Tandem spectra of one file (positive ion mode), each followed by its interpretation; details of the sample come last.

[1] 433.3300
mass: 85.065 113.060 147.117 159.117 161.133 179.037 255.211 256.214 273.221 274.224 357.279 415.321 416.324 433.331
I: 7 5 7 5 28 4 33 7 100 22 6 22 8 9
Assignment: Level 3: related to the [M+H]+ ion of Tigogenin, CC1CCC2(OC1)OC1CC3C4CCC5CC(O)CCC5(C)C4CCC3(C)C1C2C, with +O (+15.9949 Da). Ion C27H45O4+, neutral C27H44O4. The scaffold is a hypothesis. Retention 5.4 min.
Assigned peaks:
433.331 C27H45O4+ (precursor)
273.221 C19H29O+
255.211 C19H27+
161.133 C12H17+
159.117 C12H15+
147.117 C11H15+
85.065 C5H9O+

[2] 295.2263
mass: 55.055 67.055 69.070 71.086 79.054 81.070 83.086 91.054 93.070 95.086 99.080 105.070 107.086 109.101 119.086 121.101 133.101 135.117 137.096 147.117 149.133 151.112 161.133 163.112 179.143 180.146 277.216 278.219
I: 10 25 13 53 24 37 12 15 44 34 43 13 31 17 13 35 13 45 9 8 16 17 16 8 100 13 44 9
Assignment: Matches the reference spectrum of FA 18:3;O: C18H30O3, ion [M+H]+. Compound class: fatty acid. Retention 5.3 min.
Assigned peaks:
277.216 C18H29O2+ (H2O lost)
179.143 C12H19O+
163.112 C11H15O+
161.133 C12H17+
151.112 C10H15O+
149.133 C11H17+
147.117 C11H15+
137.096 C9H13O+
135.117 C10H15+
133.101 C10H13+
121.101 C9H13+
119.086 C9H11+
109.101 C8H13+
107.086 C8H11+
105.070 C8H9+
99.080 C6H11O+
95.086 C7H11+
93.070 C7H9+
91.054 C7H7+
83.086 C6H11+
81.070 C6H9+
79.054 C6H7+
71.086 C5H11+
69.070 C5H9+
67.055 C5H7+
55.055 C4H7+

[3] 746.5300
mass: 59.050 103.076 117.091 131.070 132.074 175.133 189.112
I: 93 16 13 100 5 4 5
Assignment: Likely formula C36H72O14 ([M+NH4]+, ion C36H76NO14+). Likely class: Organooxygen compounds. Estimated probability 0.94. Retention 5.0 min.
Assigned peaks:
189.112 C9H17O4+
175.133 C9H19O3+
131.070 C6H11O3+
117.091 C6H13O2+
103.076 C5H11O2+
59.050 C3H7O+
Possible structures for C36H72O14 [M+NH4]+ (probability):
CC(O)COC(C)COC(C)COC(C)COC(C)COC(C)COC(C)COC(C)COC(C)COC(C)COC(C)COCCC(=O)O 16%
something else 84%

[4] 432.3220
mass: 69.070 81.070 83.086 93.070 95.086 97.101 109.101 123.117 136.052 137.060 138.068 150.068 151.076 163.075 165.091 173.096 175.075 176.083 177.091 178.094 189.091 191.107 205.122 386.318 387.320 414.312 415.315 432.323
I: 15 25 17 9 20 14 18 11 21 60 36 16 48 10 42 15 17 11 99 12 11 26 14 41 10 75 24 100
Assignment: Best formula C25H41N3O3 as [M+H]+; not identified further. Retention 5.7 min.
Assigned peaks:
432.323 C25H42N3O3+ (precursor)
414.312 C25H40N3O2+ (H2O lost)
386.318 C24H40N3O+ (CH2O2 lost)
205.122 C13H17O2+
191.107 C12H15O2+
189.091 C12H13O2+
177.091 C11H13O2+
176.083 C9H10N3O+
175.075 C11H11O2+
173.096 C12H13O+
165.091 C10H13O2+
163.075 C10H11O2+
151.076 C9H11O2+
150.068 C9H10O2+•
138.068 C8H10O2+•
137.060 C8H9O2+
136.052 C8H8O2+•
123.117 C9H15+
109.101 C8H13+
97.101 C7H13+
95.086 C7H11+
93.070 C7H9+
83.086 C6H11+
81.070 C6H9+
69.070 C5H9+

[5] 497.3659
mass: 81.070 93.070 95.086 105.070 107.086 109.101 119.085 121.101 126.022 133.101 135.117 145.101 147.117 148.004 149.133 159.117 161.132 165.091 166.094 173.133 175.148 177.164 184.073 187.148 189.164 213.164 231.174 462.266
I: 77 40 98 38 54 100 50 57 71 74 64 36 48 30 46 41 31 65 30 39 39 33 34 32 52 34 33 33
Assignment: The ion is best explained as C32H49O4+. Retention 4.9 min.
Assigned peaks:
231.174 C16H23O+
213.164 C16H21+
189.164 C14H21+
187.148 C14H19+
184.073 C9H12O4+•
177.164 C13H21+
175.148 C13H19+
173.133 C13H17+
165.091 C10H13O2+
161.132 C12H17+
159.117 C12H15+
149.133 C11H17+
147.117 C11H15+
145.101 C11H13+
135.117 C10H15+
133.101 C10H13+
121.101 C9H13+
119.085 C9H11+
109.101 C8H13+
107.086 C8H11+
105.070 C8H9+
95.086 C7H11+
93.070 C7H9+
81.070 C6H9+

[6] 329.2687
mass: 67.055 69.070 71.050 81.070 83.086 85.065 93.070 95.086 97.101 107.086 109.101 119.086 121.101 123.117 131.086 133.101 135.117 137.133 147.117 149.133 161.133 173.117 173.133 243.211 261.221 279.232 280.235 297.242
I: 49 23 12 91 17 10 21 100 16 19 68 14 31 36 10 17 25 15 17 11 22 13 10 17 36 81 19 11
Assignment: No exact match. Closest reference: FA 18:1;O methyl ester ([M+H-H2O]+ 295.2632), shifted by +34.0055 (+H2O2). Ion formula C19H37O4+. The scaffold is a hypothesis. Retention 5.2 min.
Assigned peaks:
297.242 C18H33O3+ (CH4O lost)
279.232 C18H31O2+ (CH6O2 lost)
173.117 C9H17O3+
161.133 C12H17+
149.133 C11H17+
147.117 C11H15+
137.133 C10H17+
135.117 C10H15+
133.101 C10H13+
123.117 C9H15+
121.101 C9H13+
119.086 C9H11+
109.101 C8H13+
107.086 C8H11+
97.101 C7H13+
95.086 C7H11+
93.070 C7H9+
83.086 C6H11+
81.070 C6H9+
69.070 C5H9+
67.055 C5H7+

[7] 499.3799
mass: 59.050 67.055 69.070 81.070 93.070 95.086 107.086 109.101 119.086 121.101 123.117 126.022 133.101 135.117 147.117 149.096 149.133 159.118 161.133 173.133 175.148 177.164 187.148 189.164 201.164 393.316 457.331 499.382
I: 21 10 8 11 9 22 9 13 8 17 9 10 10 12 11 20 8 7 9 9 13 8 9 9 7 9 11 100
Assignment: Ion formula C32H51O4+; adduct and structure open. Likely class: Prenol lipids. Estimated probability 1.00. Retention 5.2 min.
Assigned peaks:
499.382 C32H51O4+ (precursor)
457.331 C29H45O4+ (C3H6 lost)
393.316 C28H41O+
201.164 C15H21+
189.164 C14H21+
187.148 C14H19+
177.164 C13H21+
175.148 C13H19+
173.133 C13H17+
161.133 C12H17+
159.118 C12H15+
149.133 C11H17+
149.096 C10H13O+
147.117 C11H15+
135.117 C10H15+
133.101 C10H13+
123.117 C9H15+
121.101 C9H13+
119.086 C9H11+
109.101 C8H13+
107.086 C8H11+
95.086 C7H11+
93.070 C7H9+
81.070 C6H9+
69.070 C5H9+
67.055 C5H7+
59.050 C3H7O+

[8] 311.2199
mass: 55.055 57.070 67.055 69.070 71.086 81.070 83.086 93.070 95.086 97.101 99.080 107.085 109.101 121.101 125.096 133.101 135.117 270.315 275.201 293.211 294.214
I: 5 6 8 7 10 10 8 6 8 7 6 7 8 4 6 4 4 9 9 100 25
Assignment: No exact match. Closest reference: FA 18:1;O2 ([M+H-H2O]+ 297.2424), shifted by +13.9793 (+O -H2). Ion formula C18H31O4+. Treat the relationship as a lead only. Retention 5.1 min.
Assigned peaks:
293.211 C18H29O3+ (H2O lost)
275.201 C18H27O2+ (2 H2O lost)
135.117 C10H15+
133.101 C10H13+
121.101 C9H13+
109.101 C8H13+
107.085 C8H11+
99.080 C6H11O+
97.101 C7H13+
95.086 C7H11+
93.070 C7H9+
83.086 C6H11+
81.070 C6H9+
71.086 C5H11+
69.070 C5H9+
67.055 C5H7+
57.070 C4H9+
55.055 C4H7+

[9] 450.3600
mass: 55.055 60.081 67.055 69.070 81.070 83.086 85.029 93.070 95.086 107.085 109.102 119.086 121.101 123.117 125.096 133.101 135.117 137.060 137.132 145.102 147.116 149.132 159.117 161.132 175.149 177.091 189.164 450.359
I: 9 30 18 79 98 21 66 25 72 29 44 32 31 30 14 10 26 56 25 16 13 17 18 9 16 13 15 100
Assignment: Ion formula C27H48NO4+; adduct and structure open. Estimated probability 0.99. Retention 5.2 min.
Assigned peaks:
450.359 C27H48NO4+ (precursor)
189.164 C14H21+
177.091 C11H13O2+
175.149 C13H19+
161.132 C12H17+
159.117 C12H15+
149.132 C11H17+
147.116 C11H15+
145.102 C11H13+
137.132 C10H17+
137.060 C8H9O2+
135.117 C10H15+
133.101 C10H13+
125.096 C8H13O+
123.117 C9H15+
121.101 C9H13+
119.086 C9H11+
109.102 C8H13+
107.085 C8H11+
95.086 C7H11+
93.070 C7H9+
85.029 C4H5O2+
83.086 C6H11+
81.070 C6H9+
69.070 C5H9+
67.055 C5H7+
60.081 C3H10N+
55.055 C4H7+

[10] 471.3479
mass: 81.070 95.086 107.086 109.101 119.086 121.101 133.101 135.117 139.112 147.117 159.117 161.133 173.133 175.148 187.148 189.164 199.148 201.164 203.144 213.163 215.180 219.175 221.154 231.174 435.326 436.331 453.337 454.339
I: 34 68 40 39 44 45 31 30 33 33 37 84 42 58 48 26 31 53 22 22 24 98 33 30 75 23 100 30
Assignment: [M+H]+ of C30H46O4; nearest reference C=C(C)C1CCC2(C(=O)O)CCC3(C)C(CCC4C5(C)CCC(=O)C(C)(C)C5C(O)CC43C)C12, or a close isomer. Compound class: Lipids and lipid-like molecules / Prenol lipids. Retention 5.5 min.
Assigned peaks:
453.337 C30H45O3+ (H2O lost)
435.326 C30H43O2+ (2 H2O lost)
231.174 C16H23O+
219.175 C15H23O+
215.180 C16H23+
213.163 C16H21+
201.164 C15H21+
199.148 C15H19+
189.164 C14H21+
187.148 C14H19+
175.148 C13H19+
173.133 C13H17+
161.133 C12H17+
159.117 C12H15+
147.117 C11H15+
135.117 C10H15+
133.101 C10H13+
121.101 C9H13+
119.086 C9H11+
109.101 C8H13+
107.086 C8H11+
95.086 C7H11+
81.070 C6H9+

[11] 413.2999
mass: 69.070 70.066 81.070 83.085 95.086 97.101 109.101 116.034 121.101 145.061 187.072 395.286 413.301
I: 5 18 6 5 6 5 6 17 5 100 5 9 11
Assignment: Best formula C22H40N2O5 as [M+H]+; not identified further. Retention 5.2 min.
Assigned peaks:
413.301 C22H41N2O5+ (precursor)
187.072 C7H11N2O4+
145.061 C5H9N2O3+
121.101 C9H13+
116.034 C4H6NO3+
109.101 C8H13+
97.101 C7H13+
95.086 C7H11+
83.085 C6H11+
81.070 C6H9+
70.066 C4H8N+
69.070 C5H9+

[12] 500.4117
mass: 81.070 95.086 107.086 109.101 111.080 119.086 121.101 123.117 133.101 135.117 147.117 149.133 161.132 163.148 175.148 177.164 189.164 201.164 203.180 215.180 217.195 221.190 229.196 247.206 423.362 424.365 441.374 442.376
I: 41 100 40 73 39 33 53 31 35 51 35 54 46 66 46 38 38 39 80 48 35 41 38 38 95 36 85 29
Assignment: Best ion formula, uncertain: C32H54NO3+. Estimated probability 0.76. Retention 5.5 min.
Assigned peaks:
441.374 C30H49O2+ (C2H5NO lost)
423.362 C30H47O+ (C2H7NO2 lost)
247.206 C17H27O+
229.196 C17H25+
221.190 C15H25O+
217.195 C16H25+
215.180 C16H23+
203.180 C15H23+
201.164 C15H21+
189.164 C14H21+
177.164 C13H21+
175.148 C13H19+
163.148 C12H19+
161.132 C12H17+
149.133 C11H17+
147.117 C11H15+
135.117 C10H15+
133.101 C10H13+
123.117 C9H15+
121.101 C9H13+
119.086 C9H11+
111.080 C7H11O+
109.101 C8H13+
107.086 C8H11+
95.086 C7H11+
81.070 C6H9+

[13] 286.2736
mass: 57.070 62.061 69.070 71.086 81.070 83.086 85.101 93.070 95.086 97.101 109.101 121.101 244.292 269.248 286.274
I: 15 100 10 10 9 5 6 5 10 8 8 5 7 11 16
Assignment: [M+H]+ of NAE 15:0, C17H35NO2 (rule-based lipid annotation). Retention 5.4 min.
Assigned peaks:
286.274 C17H36NO2+ (precursor)
269.248 C17H33O2+ (NH3 lost)
121.101 C9H13+
109.101 C8H13+
97.101 C7H13+
95.086 C7H11+
93.070 C7H9+
85.101 C6H13+
83.086 C6H11+
81.070 C6H9+
71.086 C5H11+
69.070 C5H9+
62.061 C2H8NO+
57.070 C4H9+

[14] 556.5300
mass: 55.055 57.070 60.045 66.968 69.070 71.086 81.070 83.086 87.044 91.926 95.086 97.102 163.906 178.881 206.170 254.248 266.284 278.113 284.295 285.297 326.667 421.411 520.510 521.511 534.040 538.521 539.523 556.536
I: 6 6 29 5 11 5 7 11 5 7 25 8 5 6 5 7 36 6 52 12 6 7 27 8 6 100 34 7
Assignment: Likely formula C34H69NO4 ([M+H]+, ion C34H70NO4+). Likely class: Sphingolipids. Estimated probability 0.95. Retention 6.9 min.
Assigned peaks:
556.536 C34H70NO4+ (precursor)
538.521 C34H68NO3+ (H2O lost)
520.510 C34H66NO2+ (2 H2O lost)
284.295 C18H38NO+
266.284 C18H36N+
254.248 C16H32NO+
97.102 C7H13+
95.086 C7H11+
87.044 C4H7O2+
83.086 C6H11+
81.070 C6H9+
71.086 C5H11+
69.070 C5H9+
60.045 C2H6NO+
57.070 C4H9+
55.055 C4H7+

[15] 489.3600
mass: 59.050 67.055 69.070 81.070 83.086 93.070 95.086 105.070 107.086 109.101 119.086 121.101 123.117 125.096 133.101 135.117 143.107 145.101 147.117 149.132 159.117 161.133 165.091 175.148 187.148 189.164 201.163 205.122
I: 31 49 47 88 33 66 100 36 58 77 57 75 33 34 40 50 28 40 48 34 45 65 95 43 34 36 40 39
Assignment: Level 3: related to the [M+H]+ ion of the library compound, CC(=CCCC(C)C1CCC2(C)C3=CCC4C(C)(C)C(=O)CCC4(C)C3CCC12C)C(=O)O, with +H2O2 (+34.0055 Da). Ion C30H49O5+, neutral C30H48O5. Likely change: two hydroxyls across a double bond. The formula is firmer than the structure. Retention 5.1 min.
Assigned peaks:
205.122 C13H17O2+
201.163 C15H21+
189.164 C14H21+
187.148 C14H19+
175.148 C13H19+
165.091 C10H13O2+
161.133 C12H17+
159.117 C12H15+
149.132 C11H17+
147.117 C11H15+
145.101 C11H13+
143.107 C8H15O2+
135.117 C10H15+
133.101 C10H13+
123.117 C9H15+
121.101 C9H13+
119.086 C9H11+
109.101 C8H13+
107.086 C8H11+
105.070 C8H9+
95.086 C7H11+
93.070 C7H9+
83.086 C6H11+
81.070 C6H9+
69.070 C5H9+
67.055 C5H7+

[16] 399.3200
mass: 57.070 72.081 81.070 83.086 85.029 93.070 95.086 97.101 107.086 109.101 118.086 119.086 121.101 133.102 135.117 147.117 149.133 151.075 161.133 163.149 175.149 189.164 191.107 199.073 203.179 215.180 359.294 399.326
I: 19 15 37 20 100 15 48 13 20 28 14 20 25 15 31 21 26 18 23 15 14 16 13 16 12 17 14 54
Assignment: [M+H]+ of C22H42N2O4; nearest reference CCCCCCCCCCCCCCCCCC(=O)NC(CC(N)=O)C(=O)O, or a close isomer. The spectrum does not place double bonds or branches. Retention 5.3 min.
Assigned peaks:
399.326 C22H43N2O4+ (precursor)
215.180 C16H23+
203.179 C15H23+
189.164 C14H21+
175.149 C13H19+
163.149 C12H19+
161.133 C12H17+
149.133 C11H17+
147.117 C11H15+
135.117 C10H15+
133.102 C10H13+
121.101 C9H13+
119.086 C9H11+
109.101 C8H13+
107.086 C8H11+
97.101 C7H13+
95.086 C7H11+
93.070 C7H9+
85.029 C4H5O2+
83.086 C6H11+
81.070 C6H9+

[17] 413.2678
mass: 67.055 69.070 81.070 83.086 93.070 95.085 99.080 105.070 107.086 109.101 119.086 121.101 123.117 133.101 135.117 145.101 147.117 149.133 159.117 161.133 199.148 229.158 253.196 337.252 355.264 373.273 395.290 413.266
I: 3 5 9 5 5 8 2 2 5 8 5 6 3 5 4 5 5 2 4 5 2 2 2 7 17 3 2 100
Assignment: Ion formula C24H38NaO4+; adduct and structure open. Likely class: Steroids and steroid derivatives. Estimated probability 1.00. Retention 5.0 min.
Assigned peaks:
413.266 C24H38NaO4+ (precursor)
355.264 C24H35O2+ (H3NaO2 lost)
253.196 C19H25+
199.148 C15H19+
161.133 C12H17+
159.117 C12H15+
149.133 C11H17+
147.117 C11H15+
145.101 C11H13+
135.117 C10H15+
133.101 C10H13+
123.117 C9H15+
121.101 C9H13+
119.086 C9H11+
109.101 C8H13+
107.086 C8H11+
105.070 C8H9+
99.080 C6H11O+
95.085 C7H11+
93.070 C7H9+
83.086 C6H11+
81.070 C6H9+
69.070 C5H9+
67.055 C5H7+

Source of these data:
Organism or sample type: Mus musculus
MS platform: Q Exactive
Preparation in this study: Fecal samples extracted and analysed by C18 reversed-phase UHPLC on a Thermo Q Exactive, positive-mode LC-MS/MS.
This injection: method: C18 RP UHPLC, Q Exactive, positive mode; time: day 2 of sleep disruption; treatment: control (no sleep disruption); latitude and longitude as deposited: 42.06 N, 87.67 W; medium: regular chow diet; material: feces; strain: C57BL/6N
Dataset: ONR MouseStudy
